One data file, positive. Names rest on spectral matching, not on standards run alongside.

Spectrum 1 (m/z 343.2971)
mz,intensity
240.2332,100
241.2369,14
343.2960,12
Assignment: The ion is C19H39N2O3+. Likely class: Carboxylic acids and derivatives. Estimated probability 1.00. Observed at 4.6 min.
Fragment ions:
343.2960 = C19H39N2O3+ (precursor)
240.2332 = C15H30NO+

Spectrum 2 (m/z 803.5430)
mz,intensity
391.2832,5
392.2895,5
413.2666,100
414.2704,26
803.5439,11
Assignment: The ion is C48H76NaO8+. Likely class: Steroids and steroid derivatives. Estimated probability 1.00. Observed at 5.1 min.
Fragment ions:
803.5439 = C48H76NaO8+ (precursor)
413.2666 = C24H38NaO4+
391.2832 = C22H40NaO4+

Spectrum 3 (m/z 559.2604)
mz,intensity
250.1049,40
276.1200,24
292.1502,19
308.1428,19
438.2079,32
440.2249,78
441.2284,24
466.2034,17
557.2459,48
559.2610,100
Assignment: C33H36FN2O5+; most likely C33H35FN2O5 as [M+H]+. No structure assigned. Likely class: Pyrroles. Estimated probability 0.87. Observed at 5.2 min.
Fragment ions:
559.2610 = C33H36FN2O5+ (precursor)
292.1502 = C20H19FN+
276.1200 = C19H15FN+
250.1049 = C17H13FN+

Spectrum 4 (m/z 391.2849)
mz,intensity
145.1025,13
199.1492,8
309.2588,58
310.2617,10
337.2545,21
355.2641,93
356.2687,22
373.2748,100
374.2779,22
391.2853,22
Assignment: Level 2: 12-Ketolithocholic acid | C24H38O4 | [M+H]+ | CC(CCC(=O)O)C1CCC2C3CCC4CC(O)CCC4(C)C3CC(=O)C12C. (Lipids and lipid-like molecules > Steroids and steroid derivatives). Observed at 5.1 min.
Fragment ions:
391.2853 = C24H39O4+ (precursor)
373.2748 = C24H37O3+ loss of H2O
355.2641 = C24H35O2+ loss of 2 H2O
337.2545 = C24H33O+ loss of 3 H2O
309.2588 = C23H33+ loss of CH6O4
199.1492 = C15H19+
145.1025 = C11H13+

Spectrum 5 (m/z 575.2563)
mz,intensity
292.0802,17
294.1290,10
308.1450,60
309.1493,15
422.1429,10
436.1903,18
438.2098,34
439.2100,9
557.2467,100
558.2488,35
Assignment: C33H36FN2O6+; most likely C33H35FN2O6 as [M+H]+. No structure assigned. Estimated probability 0.92. Observed at 5.2 min.
Structure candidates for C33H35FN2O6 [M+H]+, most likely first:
CC(C)C1(C(=O)Nc2ccccc2)C(=O)N(CCC(O)CC(O)CC(=O)O)C(c2ccc(F)cc2)=C1c1ccccc1, p=48%
other, p=52%
Fragment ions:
557.2467 = C33H34FN2O5+ loss of H2O
439.2100 = C30H28FO2+
436.1903 = C26H28O6+•
422.1429 = C24H21FNO5+
294.1290 = C22H16N+
292.0802 = C18H11FNO2+

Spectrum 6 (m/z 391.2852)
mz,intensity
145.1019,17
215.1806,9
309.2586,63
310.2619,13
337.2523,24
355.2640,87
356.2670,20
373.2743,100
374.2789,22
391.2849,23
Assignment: Putatively 12-Ketolithocholic acid (C24H38O4, [M+H]+): CC(CCC(=O)O)C1CCC2C3CCC4CC(O)CCC4(C)C3CC(=O)C12C. Belongs to Lipids and lipid-like molecules / Steroids and steroid derivatives. Observed at 5.1 min.
Fragment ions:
391.2849 = C24H39O4+ (precursor)
373.2743 = C24H37O3+ loss of H2O
355.2640 = C24H35O2+ loss of 2 H2O
309.2586 = C23H33+ loss of CH6O4
215.1806 = C16H23+
145.1019 = C11H13+

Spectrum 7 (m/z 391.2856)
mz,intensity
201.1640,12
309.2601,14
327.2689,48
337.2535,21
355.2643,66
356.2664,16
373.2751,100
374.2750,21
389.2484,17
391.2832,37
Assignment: C24H38O4, [M+H]+: 12-Ketolithocholic acid or an isomer (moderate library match). CC(CCC(=O)O)C1CCC2C3CCC4CC(O)CCC4(C)C3CC(=O)C12C. Compound class: Lipids and lipid-like molecules > Steroids and steroid derivatives. Observed at 4.9 min.
Fragment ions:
391.2832 = C24H39O4+ (precursor)
373.2751 = C24H37O3+ loss of H2O
355.2643 = C24H35O2+ loss of 2 H2O
337.2535 = C24H33O+ loss of 3 H2O
327.2689 = C23H35O+ loss of CH2O2 + H2O
309.2601 = C23H33+ loss of CH6O4
201.1640 = C15H21+

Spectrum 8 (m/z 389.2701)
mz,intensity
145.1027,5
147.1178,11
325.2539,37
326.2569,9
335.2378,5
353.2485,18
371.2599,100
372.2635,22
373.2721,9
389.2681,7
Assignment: The ion is C24H37O4+. Likely class: Steroids and steroid derivatives. Estimated probability 1.00. Observed at 5.1 min.
Fragment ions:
389.2681 = C24H37O4+ (precursor)
371.2599 = C24H35O3+ loss of H2O
353.2485 = C24H33O2+ loss of 2 H2O
335.2378 = C24H31O+ loss of 3 H2O
325.2539 = C23H33O+ loss of CH2O2 + H2O
147.1178 = C11H15+
145.1027 = C11H13+

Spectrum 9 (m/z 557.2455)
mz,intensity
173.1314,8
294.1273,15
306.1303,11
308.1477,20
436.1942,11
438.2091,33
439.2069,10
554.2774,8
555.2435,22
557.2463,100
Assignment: The ion is C33H34FN2O5+. This ion alone may not settle the call. Estimated probability 0.91. Observed at 5.2 min.
Fragment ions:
557.2463 = C33H34FN2O5+ (precursor)
439.2069 = C25H28FN2O4+
308.1477 = C20H19FNO+

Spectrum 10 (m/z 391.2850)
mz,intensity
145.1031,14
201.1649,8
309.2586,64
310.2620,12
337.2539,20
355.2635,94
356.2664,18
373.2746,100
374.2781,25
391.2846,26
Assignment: [M+H]+ of 12-Ketolithocholic acid (C24H38O4); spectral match. CC(CCC(=O)O)C1CCC2C3CCC4CC(O)CCC4(C)C3CC(=O)C12C No standard was run, so an isomer is possible. Compound class: Lipids and lipid-like molecules > Steroids and steroid derivatives. Observed at 5.0 min.
Fragment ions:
391.2846 = C24H39O4+ (precursor)
373.2746 = C24H37O3+ loss of H2O
355.2635 = C24H35O2+ loss of 2 H2O
337.2539 = C24H33O+ loss of 3 H2O
309.2586 = C23H33+ loss of CH6O4
201.1649 = C15H21+

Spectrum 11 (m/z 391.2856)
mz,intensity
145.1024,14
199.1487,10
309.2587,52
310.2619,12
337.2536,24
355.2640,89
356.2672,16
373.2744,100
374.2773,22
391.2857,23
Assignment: Neutral formula C24H38O4 ([M+H]+); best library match 12-Ketolithocholic acid, SMILES O=C1CC2C(CCC3CC(O)CCC32C)C2CCC(C(C)CCC(=O)O)C12C. No standard was run, so an isomer is possible. Class: Lipids and lipid-like molecules > Steroids and steroid derivatives. Observed at 5.1 min.
Fragment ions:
391.2857 = C24H39O4+ (precursor)
373.2744 = C24H37O3+ loss of H2O
355.2640 = C24H35O2+ loss of 2 H2O
337.2536 = C24H33O+ loss of 3 H2O
309.2587 = C23H33+ loss of CH6O4
199.1487 = C15H19+
145.1024 = C11H13+

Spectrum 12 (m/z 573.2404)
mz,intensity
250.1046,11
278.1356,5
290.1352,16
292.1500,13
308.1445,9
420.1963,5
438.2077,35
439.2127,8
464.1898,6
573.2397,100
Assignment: C33H34FN2O6+; most likely C33H33FN2O6 as [M+H]+. No structure assigned. Estimated probability 0.93. Observed at 4.7 min.
Fragment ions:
573.2397 = C33H34FN2O6+ (precursor)
438.2077 = C29H28NO3+
308.1445 = C23H18N+
292.1500 = C20H19FN+
290.1352 = C20H17FN+
278.1356 = C19H17FN+
250.1046 = C17H13FN+

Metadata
Organism or sample type: Homo sapiens
Acquired on: maXis
Study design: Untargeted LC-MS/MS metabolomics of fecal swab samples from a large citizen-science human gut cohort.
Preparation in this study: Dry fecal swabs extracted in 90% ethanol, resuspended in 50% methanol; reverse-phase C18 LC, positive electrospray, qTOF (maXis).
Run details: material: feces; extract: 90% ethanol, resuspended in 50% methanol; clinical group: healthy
Project: AmericanGut3K dataset
Repository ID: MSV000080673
